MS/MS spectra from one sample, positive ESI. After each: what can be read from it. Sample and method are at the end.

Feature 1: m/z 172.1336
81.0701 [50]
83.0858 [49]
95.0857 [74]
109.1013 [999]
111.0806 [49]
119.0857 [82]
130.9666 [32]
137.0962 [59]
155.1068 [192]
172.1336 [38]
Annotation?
Ion formula C9H18NO2+; adduct and structure open. Confidence 1.00. It comes off at 2.3 min.

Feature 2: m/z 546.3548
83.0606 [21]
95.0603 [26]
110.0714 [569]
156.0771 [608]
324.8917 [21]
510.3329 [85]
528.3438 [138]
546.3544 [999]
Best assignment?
Likely formula C30H47N3O6 ([M+H]+, ion C30H48N3O6+). Likely class: Steroids and steroid derivatives. Confidence 1.00. It comes off at 2.9 min.
Chance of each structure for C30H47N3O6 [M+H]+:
  14% His-CA, CC(CCC(=O)NC(Cc1cnc[nH]1)C(=O)O)C1CCC2C3C(O)CC4CC(O)CCC4(C)C3CC(O)C12C
  8% His-bMCA, CC(CCC(=O)NC(Cc1cnc[nH]1)C(=O)O)C1CCC2C3C(O)C(O)C4CC(O)CCC4(C)C3CCC12C (in silico)
  78% not listed

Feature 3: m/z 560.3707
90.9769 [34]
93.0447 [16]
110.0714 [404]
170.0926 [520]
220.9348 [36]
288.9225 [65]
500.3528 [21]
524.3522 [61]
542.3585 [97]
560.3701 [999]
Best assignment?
Likely formula C31H49N3O6 ([M+H]+, ion C31H50N3O6+). Confidence 0.99. It comes off at 3.1 min.
Chance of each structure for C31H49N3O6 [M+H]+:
  15% COC(=O)C(Cc1cnc[nH]1)NC(=O)CCC(C)C1CCC2C3C(O)C(O)C4CC(O)CCC4(C)C3CCC12C (in silico)
  5% CC(CCC(=O)O)C1CCC2C3C(O)CC4CC(NC(Cc5cncn5C)C(=O)O)CCC4(C)C3CC(O)C12C
  4% COC(=O)C(Cc1cnc[nH]1)NC(=O)CCC(C)C1CCC2C3C(O)CC4CC(O)CCC4(C)C3CC(O)C12C (in silico)
  76% not listed

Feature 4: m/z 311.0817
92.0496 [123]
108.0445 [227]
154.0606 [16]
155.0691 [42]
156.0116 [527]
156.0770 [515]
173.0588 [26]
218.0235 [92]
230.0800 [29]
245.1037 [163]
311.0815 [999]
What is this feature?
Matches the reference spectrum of Sulfadimethoxine. Formula C12H14N4O4S, ion [M+H]+, structure COc1cc(NS(=O)(=O)c2ccc(N)cc2)nc(OC)n1. A positional isomer or stereoisomer could give the same spectrum. It comes off at 3.1 min.

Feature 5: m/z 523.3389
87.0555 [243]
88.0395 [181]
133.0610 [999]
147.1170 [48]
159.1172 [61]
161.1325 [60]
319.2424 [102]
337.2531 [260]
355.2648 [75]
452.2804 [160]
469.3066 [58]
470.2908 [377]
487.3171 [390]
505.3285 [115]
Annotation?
Likely formula C28H46N2O7 ([M+H]+, ion C28H47N2O7+). Confidence 0.97. It comes off at 3.3 min.

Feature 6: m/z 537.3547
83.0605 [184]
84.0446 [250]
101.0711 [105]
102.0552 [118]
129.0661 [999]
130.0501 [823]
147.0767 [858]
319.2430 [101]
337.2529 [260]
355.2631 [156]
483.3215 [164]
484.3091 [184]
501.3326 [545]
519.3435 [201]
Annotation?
Likely formula C29H48N2O7 ([M+H]+, ion C29H49N2O7+). Likely class: Steroids and steroid derivatives. Confidence 0.95. It comes off at 3.3 min.

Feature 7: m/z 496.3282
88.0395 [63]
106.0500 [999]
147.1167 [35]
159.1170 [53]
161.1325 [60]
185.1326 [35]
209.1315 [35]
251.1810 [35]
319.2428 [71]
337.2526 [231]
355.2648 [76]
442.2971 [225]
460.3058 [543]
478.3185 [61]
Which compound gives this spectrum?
Likely formula C27H45NO7 ([M+H]+, ion C27H46NO7+). Likely class: Steroids and steroid derivatives. Confidence 0.98. It comes off at 3.4 min.

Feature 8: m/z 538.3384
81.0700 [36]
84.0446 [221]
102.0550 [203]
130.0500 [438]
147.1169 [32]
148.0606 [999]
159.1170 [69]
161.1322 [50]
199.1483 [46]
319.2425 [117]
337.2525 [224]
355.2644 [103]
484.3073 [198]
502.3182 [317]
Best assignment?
Likely formula C29H47NO8 ([M+H]+, ion C29H48NO8+). Likely class: Steroids and steroid derivatives. Confidence 0.96. It comes off at 3.4 min.

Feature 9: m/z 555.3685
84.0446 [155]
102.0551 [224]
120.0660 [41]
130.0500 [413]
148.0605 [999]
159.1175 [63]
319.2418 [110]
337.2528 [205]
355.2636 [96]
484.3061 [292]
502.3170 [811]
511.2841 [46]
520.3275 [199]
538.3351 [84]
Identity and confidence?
Likely formula C29H47NO8 ([M+NH4]+, ion C29H51N2O8+). Likely class: Steroids and steroid derivatives. Confidence 0.95. It comes off at 3.5 min.
Chance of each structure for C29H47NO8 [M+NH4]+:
  28% Glu-CA, CC(CCC(=O)NC(CCC(=O)O)C(=O)O)C1CCC2C3C(O)CC4CC(O)CCC4(C)C3CC(O)C12C
  12% Glu-aMCA, CC(CCC(=O)NC(CCC(=O)O)C(=O)O)C1CCC2C3C(O)C(O)C4CC(O)CCC4(C)C3CCC12C (in silico)
  60% not listed

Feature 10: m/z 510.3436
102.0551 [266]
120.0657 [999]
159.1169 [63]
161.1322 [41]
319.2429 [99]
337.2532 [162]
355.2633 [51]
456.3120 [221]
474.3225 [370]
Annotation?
Likely formula C28H47NO7 ([M+H]+, ion C28H48NO7+). Confidence 0.96. It comes off at 3.5 min.
Chance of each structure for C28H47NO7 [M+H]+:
  4% Thr-bMCA, CC(O)C(NC(=O)CCC(C)C1CCC2C3C(O)C(O)C4CC(O)CCC4(C)C3CCC12C)C(=O)O (in silico)
  3% Thr-CA, CC(O)C(NC(=O)CCC(C)C1CCC2C3C(O)CC4CC(O)CCC4(C)C3CC(O)C12C)C(=O)O
  3% CC(CCC(=O)NC(CCO)C(=O)O)C1CCC2C3C(O)C(O)C4CC(O)CCC4(C)C3CCC12C (in silico)
  90% not listed

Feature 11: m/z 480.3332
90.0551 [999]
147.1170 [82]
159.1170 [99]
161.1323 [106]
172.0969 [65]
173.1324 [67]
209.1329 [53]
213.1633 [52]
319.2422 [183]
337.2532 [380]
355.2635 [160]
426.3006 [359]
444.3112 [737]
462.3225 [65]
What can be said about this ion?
[M+H]+ of C27H45NO6: Ala-CA, CC(NC(=O)CCC(C)C1CCC2C3C(O)CC4CC(O)CCC4(C)C3CC(O)C12C)C(=O)O, or an isomer much like it. Likely class: Steroids and steroid derivatives. Confidence 0.92. It comes off at 3.8 min.
Chance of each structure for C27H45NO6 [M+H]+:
  17% Ala-CA, CC(NC(=O)CCC(C)C1CCC2C3C(O)CC4CC(O)CCC4(C)C3CC(O)C12C)C(=O)O
  3% CC(CCC(=O)NCCC(=O)O)C1CCC2C3C(O)CC4CC(O)CCC4(C)C3CC(O)C12C
  80% not listed

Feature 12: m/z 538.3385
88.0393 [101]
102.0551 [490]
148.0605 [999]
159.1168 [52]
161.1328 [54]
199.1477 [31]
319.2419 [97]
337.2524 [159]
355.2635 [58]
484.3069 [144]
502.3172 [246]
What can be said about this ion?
Likely formula C29H47NO8 ([M+H]+, ion C29H48NO8+). Likely class: Steroids and steroid derivatives. Confidence 0.93. It comes off at 3.8 min.

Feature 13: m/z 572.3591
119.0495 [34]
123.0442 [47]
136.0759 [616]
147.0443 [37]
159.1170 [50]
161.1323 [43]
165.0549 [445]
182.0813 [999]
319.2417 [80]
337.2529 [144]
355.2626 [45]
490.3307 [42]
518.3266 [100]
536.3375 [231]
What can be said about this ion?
Likely formula C33H49NO7 ([M+H]+, ion C33H50NO7+). Likely class: Steroids and steroid derivatives. Confidence 0.99. It comes off at 3.9 min.

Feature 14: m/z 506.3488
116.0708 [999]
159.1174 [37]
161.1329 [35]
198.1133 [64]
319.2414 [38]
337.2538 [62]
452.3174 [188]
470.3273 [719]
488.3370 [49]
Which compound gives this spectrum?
[M+H]+, C29H47NO6, CC(CCC(=O)N1CCCC1C(=O)O)C1CCC2C3C(O)C(O)C4CC(O)CCC4(C)C3CCC12C, Pro-gMCA [level 2]. It comes off at 4.0 min.

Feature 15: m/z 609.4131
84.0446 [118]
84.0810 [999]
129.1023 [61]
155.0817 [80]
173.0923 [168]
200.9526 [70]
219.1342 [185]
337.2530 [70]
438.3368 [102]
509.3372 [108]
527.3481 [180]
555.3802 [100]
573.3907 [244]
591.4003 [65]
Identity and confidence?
Likely formula C33H56N2O8 ([M+H]+, ion C33H57N2O8+). Likely class: Steroids and steroid derivatives. Confidence 0.96. It comes off at 4.1 min.

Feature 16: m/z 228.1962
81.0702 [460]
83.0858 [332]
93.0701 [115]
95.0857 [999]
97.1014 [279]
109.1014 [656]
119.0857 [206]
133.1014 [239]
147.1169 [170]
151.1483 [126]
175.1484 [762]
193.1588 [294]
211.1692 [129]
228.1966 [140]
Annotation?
Ion formula C13H26NO2+; adduct and structure open. Confidence 1.00. It comes off at 4.1 min.

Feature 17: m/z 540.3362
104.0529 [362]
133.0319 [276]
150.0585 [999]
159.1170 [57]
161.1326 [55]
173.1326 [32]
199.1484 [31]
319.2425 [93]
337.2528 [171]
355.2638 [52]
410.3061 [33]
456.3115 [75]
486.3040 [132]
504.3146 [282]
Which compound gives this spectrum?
Likely formula C29H49NO6S ([M+H]+, ion C29H50NO6S+). Likely class: Steroids and steroid derivatives. Confidence 0.99. It comes off at 4.2 min.

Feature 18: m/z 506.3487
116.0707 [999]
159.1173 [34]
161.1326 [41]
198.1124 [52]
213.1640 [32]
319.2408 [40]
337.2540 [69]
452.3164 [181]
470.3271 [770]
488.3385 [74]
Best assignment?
C29H47NO6, seen as [M+H]+. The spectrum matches Pro-gMCA, CC(CCC(=O)N1CCCC1C(=O)O)C1CCC2C3C(O)C(O)C4CC(O)CCC4(C)C3CCC12C (MSI level 2). Regioisomers cannot be ruled out by MS2. It comes off at 4.2 min.

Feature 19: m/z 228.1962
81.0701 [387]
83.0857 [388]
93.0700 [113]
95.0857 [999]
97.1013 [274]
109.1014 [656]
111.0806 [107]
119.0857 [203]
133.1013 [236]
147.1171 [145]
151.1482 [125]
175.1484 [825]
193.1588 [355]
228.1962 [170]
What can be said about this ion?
Ion formula C13H26NO2+; adduct and structure open. Confidence 1.00. It comes off at 4.2 min.

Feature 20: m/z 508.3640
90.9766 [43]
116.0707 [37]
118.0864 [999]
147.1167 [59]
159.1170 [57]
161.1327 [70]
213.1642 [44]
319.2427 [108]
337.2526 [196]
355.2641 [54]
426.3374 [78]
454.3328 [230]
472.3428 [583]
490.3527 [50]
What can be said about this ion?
Likely formula C29H49NO6 ([M+H]+, ion C29H50NO6+). Likely class: Steroids and steroid derivatives. Confidence 0.94. It comes off at 4.4 min.

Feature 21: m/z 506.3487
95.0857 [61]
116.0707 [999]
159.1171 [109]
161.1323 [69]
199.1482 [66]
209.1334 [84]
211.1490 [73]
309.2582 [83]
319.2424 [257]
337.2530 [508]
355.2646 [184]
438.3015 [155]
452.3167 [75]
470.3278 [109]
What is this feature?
[M+H]+ of C29H47NO6. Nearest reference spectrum Pro-gMCA, CC(CCC(=O)N1CCCC1C(=O)O)C1CCC2C3C(O)C(O)C4CC(O)CCC4(C)C3CCC12C; the fit is partial, so an isomer is as likely. It comes off at 4.4 min.

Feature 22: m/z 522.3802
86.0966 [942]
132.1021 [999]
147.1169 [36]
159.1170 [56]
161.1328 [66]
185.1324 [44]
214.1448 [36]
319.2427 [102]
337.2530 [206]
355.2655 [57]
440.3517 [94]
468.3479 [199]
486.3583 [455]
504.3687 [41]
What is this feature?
Likely formula C30H51NO6 ([M+H]+, ion C30H52NO6+). Likely class: Steroids and steroid derivatives. Confidence 0.93. It comes off at 4.5 min.
Chance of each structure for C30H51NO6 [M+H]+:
  20% CC(C)CC(NC(=O)CCC(C)C1CCC2C3C(O)C(O)C4CC(O)CCC4(C)C3CCC12C)C(=O)O (in silico)
  3% Ile/Leu-gMCA, CCC(C)C(NC(=O)CCC(C)C1CCC2C3C(O)C(O)C4CC(O)CCC4(C)C3CCC12C)C(=O)O (in silico)
  77% not listed

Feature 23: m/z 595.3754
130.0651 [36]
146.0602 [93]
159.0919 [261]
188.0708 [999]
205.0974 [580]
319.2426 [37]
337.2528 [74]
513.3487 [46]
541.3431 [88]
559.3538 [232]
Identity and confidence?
Likely formula C35H50N2O6 ([M+H]+, ion C35H51N2O6+). Likely class: Steroids and steroid derivatives. Confidence 1.00. It comes off at 4.6 min.

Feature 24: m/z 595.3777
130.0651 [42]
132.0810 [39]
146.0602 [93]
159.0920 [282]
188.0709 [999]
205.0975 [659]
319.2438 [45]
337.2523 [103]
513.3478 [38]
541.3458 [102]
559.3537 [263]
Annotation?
Likely formula C35H50N2O6 ([M+H]+, ion C35H51N2O6+). Confidence 1.00. It comes off at 4.6 min.

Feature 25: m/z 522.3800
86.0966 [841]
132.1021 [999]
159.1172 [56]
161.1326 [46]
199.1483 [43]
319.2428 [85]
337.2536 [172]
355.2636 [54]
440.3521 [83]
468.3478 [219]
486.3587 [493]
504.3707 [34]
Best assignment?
Likely formula C30H51NO6 ([M+H]+, ion C30H52NO6+). Likely class: Steroids and steroid derivatives. Confidence 0.94. It comes off at 4.7 min.
Chance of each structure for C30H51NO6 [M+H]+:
  20% CC(C)CC(NC(=O)CCC(C)C1CCC2C3C(O)C(O)C4CC(O)CCC4(C)C3CCC12C)C(=O)O (in silico)
  3% Ile/Leu-gMCA, CCC(C)C(NC(=O)CCC(C)C1CCC2C3C(O)C(O)C4CC(O)CCC4(C)C3CCC12C)C(=O)O (in silico)
  77% not listed

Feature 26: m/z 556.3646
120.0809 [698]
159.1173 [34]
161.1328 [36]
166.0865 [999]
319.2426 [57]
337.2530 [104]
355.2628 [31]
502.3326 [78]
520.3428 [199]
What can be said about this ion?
[M+H]+ of C33H49NO6: Phe-CA, CC(CCC(=O)NC(Cc1ccccc1)C(=O)O)C1CCC2C3C(O)CC4CC(O)CCC4(C)C3CC(O)C12C, or an isomer much like it. Confidence 0.94. It comes off at 4.7 min.

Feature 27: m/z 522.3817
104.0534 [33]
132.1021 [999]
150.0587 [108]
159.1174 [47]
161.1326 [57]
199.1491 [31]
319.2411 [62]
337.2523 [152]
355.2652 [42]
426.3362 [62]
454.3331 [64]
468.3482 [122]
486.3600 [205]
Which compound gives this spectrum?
Likely formula C30H51NO6 ([M+H]+, ion C30H52NO6+). Likely class: Steroids and steroid derivatives. Confidence 0.98. It comes off at 4.9 min.
Chance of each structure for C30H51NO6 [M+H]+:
  19% COC(=O)C(NC(=O)CCC(C)C1CCC2C3C(O)C(O)C4CC(O)CCC4(C)C3CCC12C)C(C)C (in silico)
  81% not listed

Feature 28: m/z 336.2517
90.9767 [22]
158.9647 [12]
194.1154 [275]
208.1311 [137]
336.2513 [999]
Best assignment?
Ion formula C18H35NNaO3+; adduct and structure open. Confidence 0.92. It comes off at 5.0 min.
Chance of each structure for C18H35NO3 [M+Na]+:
  7% 9-(nonanoylamino)nonanoic Acid, CCCCCCCCC(=O)NCCCCCCCCC(=O)O
  4% N-palmitoylglycine, CCCCCCCCCCCCCCCC(=O)NCC(=O)O
  4% GABA-C14:0, CCCCCCCCCCCCCC(=O)NCCCC(=O)O
  85% not listed

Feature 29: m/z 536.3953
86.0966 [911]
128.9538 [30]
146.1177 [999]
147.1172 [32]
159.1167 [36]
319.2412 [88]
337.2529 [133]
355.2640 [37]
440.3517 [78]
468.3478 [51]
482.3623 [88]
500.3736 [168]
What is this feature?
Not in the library, but it fragments like Ile/Leu-gMCA (CCC(C)C(NC(=O)CCC(C)C1CCC2C3C(O)C(O)C4CC(O)CCC4(C)C3CCC12C)C(=O)O) offset by +14.0157 = +CH2. 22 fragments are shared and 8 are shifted. That gives C31H53NO6 ([M+H]+). Suggests one more CH2 (methylated form or homolog). It comes off at 5.3 min.

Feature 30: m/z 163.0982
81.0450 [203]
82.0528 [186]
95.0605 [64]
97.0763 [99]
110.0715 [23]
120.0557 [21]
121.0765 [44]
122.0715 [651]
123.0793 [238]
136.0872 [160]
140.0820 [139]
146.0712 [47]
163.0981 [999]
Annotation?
Ion formula C8H11N4+; adduct and structure open. Confidence 1.00. It comes off at 7.4 min.

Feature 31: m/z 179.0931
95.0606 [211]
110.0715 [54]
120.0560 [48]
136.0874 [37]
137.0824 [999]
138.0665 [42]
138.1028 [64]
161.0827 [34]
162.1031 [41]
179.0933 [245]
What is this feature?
Ion formula C8H11N4O+; adduct and structure open. Confidence 1.00. It comes off at 7.5 min.

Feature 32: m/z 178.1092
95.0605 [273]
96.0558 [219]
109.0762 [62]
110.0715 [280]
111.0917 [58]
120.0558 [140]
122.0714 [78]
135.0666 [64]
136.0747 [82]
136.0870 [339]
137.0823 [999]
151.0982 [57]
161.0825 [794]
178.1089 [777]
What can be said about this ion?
Ion formula C8H12N5+; adduct and structure open. Confidence 1.00. It comes off at 7.5 min.

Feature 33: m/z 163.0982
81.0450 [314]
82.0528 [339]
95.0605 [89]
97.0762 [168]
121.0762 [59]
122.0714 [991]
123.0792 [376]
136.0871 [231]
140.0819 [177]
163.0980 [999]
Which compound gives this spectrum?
Ion formula C8H11N4+; adduct and structure open. Confidence 1.00. It comes off at 7.5 min.

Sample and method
MS platform: Q Exactive
Method: Q Exactive, positive mode LC-MS/MS
Run type: standard
Material: synthetic conjugated bile acid mixture (bile acids CA, CDCA, DCA, HDCA, UDCA, aMCA, bMCA, gMCA with amino acids)
Title: Synthetic Conjugated Bile Acid Mixtures qexactive
Accession: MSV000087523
